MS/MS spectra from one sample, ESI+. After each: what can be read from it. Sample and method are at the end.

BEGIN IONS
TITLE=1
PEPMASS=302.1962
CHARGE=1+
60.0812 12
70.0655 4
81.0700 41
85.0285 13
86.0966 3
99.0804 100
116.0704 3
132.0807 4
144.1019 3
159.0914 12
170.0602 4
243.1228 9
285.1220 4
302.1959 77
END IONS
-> Likely formula C15H27NO5 ([M+H]+, ion C15H28NO5+). Estimated probability 0.93. Elutes at 2.5 min.
Chance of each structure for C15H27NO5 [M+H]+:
CC1CCCC(CC(=O)OC(CC(=O)[O-])C[N+](C)(C)C)O1 (in silico) 12%
CCC1CCC(CC(=O)OC(CC(=O)[O-])C[N+](C)(C)C)O1 (in silico) 3%
other 85%
Peak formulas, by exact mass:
60.0812 C3H10N+
70.0655 C4H8N+
81.0700 C6H9+
85.0285 C4H5O2+
99.0804 C6H11O+
243.1228 C12H19O5+ (C3H9N lost)
302.1959 C15H28NO5+ precursor

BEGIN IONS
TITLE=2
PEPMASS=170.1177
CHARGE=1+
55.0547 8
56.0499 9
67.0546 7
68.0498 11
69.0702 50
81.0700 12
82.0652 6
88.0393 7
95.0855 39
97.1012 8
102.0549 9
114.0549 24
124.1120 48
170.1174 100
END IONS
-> Ion formula C9H16NO2+; adduct and structure open. Estimated probability 1.00. Elutes at 2.1 min.
Peak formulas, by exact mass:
55.0547 C4H7+
56.0499 C3H6N+
67.0546 C5H7+
68.0498 C4H6N+
69.0702 C5H9+
81.0700 C6H9+ (C3H7NO2 lost)
82.0652 C5H8N+ (C4H8O2 lost)
88.0393 C3H6NO2+ (C6H10 lost)
95.0855 C7H11+ (C2H5NO2 lost)
97.1012 C7H13+ (C2H3NO2 lost)
102.0549 C4H8NO2+ (C5H8 lost)
114.0549 C5H8NO2+ (C4H8 lost)
124.1120 C8H14N+ (CH2O2 lost)
170.1174 C9H16NO2+ precursor

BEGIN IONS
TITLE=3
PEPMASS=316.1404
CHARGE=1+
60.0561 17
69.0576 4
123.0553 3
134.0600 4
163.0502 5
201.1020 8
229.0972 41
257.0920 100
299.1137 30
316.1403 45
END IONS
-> Likely formula C15H17N5O3 ([M+H]+, ion C15H18N5O3+). Estimated probability 0.98. Elutes at 2.2 min.
Chance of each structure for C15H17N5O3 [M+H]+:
N=C(N)NCCC=C1NC(=O)N(C=Cc2ccc(O)cc2)C1=O 20%
N=C(N)NCCC=c1[nH]c(=O)c(=Cc2ccc(O)cc2)[nH]c1=O (in silico) 16%
other 64%
Peak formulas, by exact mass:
163.0502 C8H7N2O2+
201.1020 C12H13N2O+
229.0972 C13H13N2O2+ (C2H5N3O lost)
257.0920 C14H13N2O3+ (CH5N3 lost)
299.1137 C15H15N4O3+ (NH3 lost)
316.1403 C15H18N5O3+ precursor

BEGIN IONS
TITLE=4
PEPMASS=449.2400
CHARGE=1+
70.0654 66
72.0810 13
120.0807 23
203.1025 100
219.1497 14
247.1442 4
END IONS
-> Likely formula C22H32N4O6 ([M+H]+, ion C22H33N4O6+). Estimated probability 0.99. Elutes at 2.3 min.
Chance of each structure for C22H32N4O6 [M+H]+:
CC(C)C(N)C(=O)NC(Cc1ccccc1)C(=O)N1CCCC1C(=O)NC(CO)C(=O)O (in silico) 21%
other 79%
Peak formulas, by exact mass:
70.0654 C4H8N+
72.0810 C4H10N+
120.0807 C8H10N+
203.1025 C8H15N2O4+
219.1497 C13H19N2O+
247.1442 C14H19N2O2+

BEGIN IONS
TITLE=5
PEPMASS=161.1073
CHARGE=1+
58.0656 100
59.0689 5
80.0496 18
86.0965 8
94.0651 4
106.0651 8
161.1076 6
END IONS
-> Ion formula C10H13N2+; adduct and structure open. Estimated probability 0.93. Elutes at 0.5 min.
Peak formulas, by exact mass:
58.0656 C3H8N+
80.0496 C5H6N+ (C5H7N lost)
106.0651 C7H8N+ (C3H5N lost)
161.1076 C10H13N2+ precursor

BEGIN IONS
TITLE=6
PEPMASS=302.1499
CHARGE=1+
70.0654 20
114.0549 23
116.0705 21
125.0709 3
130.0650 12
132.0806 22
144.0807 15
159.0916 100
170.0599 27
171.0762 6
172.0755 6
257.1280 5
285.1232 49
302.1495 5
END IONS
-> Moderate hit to trp-pro, NC(Cc1c[nH]c2ccccc12)C(=O)N1CCCC1C(=O)O; C16H19N3O3 as [M+H]+. The formula is firmer than the structure. Elutes at 2.6 min.
Peak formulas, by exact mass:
132.0806 C9H10N+
144.0807 C10H10N+
159.0916 C10H11N2+
170.0599 C11H8NO+
257.1280 C15H17N2O2+ (CH3NO lost)
285.1232 C16H17N2O3+ (NH3 lost)
302.1495 C16H20N3O3+ precursor

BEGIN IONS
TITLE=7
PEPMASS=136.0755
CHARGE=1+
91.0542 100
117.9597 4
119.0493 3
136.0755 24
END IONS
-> Ion formula C8H10NO+; adduct and structure open. Estimated probability 1.00. Elutes at 2.0 min.
Peak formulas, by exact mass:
91.0542 C7H7+ (CH3NO lost)
136.0755 C8H10NO+ precursor

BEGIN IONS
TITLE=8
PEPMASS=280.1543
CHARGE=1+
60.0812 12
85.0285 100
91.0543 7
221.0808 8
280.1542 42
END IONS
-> Phenylacetyl-carnitine, C15H22NO4, [M]+, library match (level 2). SMILES C[N+](C)(C)CC(CC(=O)O)OC(=O)Cc1ccccc1. Elutes at 2.2 min.
Peak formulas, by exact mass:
60.0812 C3H10N+ protonated trimethylamine
85.0285 C4H5O2+ acylcarnitine marker
91.0543 C7H7+ benzyl/tropylium
221.0808 C12H13O4+ (C3H9N lost)
280.1542 C15H22NO4+ precursor

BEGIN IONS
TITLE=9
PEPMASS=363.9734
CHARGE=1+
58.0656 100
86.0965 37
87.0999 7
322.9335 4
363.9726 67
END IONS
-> C16H12BrClNO2+ fits the precursor and fragments; [M+H]+ of C16H11BrClNO2. Structure not assigned. Elutes at 2.2 min.

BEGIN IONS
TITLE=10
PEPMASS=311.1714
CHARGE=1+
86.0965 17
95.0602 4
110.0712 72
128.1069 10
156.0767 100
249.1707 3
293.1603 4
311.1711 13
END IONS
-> Likely formula C14H22N4O4 ([M+H]+, ion C14H23N4O4+). Estimated probability 0.99. Elutes at 0.8 min.
Peak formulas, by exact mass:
86.0965 C5H12N+
110.0712 C5H8N3+
128.1069 C7H14NO+
156.0767 C6H10N3O2+
311.1711 C14H23N4O4+ precursor

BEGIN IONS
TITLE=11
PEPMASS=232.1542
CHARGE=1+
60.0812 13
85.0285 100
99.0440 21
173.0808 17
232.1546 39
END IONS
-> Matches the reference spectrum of CAR 4:0: C11H22NO4, ion [M]+. Branching and the place of the chain on the backbone are not determined. Elutes at 0.6 min.
Peak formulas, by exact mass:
60.0812 C3H10N+
85.0285 C4H5O2+
173.0808 C8H13O4+ (C3H9N lost)
232.1546 C11H22NO4+ precursor

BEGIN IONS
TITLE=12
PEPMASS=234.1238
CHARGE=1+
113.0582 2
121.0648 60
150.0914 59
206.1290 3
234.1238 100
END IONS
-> Likely formula C12H15N3O2 ([M+H]+, ion C12H16N3O2+). Estimated probability 0.96. Elutes at 2.5 min.
Peak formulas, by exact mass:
121.0648 C8H9O+
150.0914 C9H12NO+ (C3H4N2O lost)
206.1290 C11H16N3O+ (CO lost)
234.1238 C12H16N3O2+ precursor

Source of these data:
Source given for the study: environmental samples
Instrument: Q Exactive
Method: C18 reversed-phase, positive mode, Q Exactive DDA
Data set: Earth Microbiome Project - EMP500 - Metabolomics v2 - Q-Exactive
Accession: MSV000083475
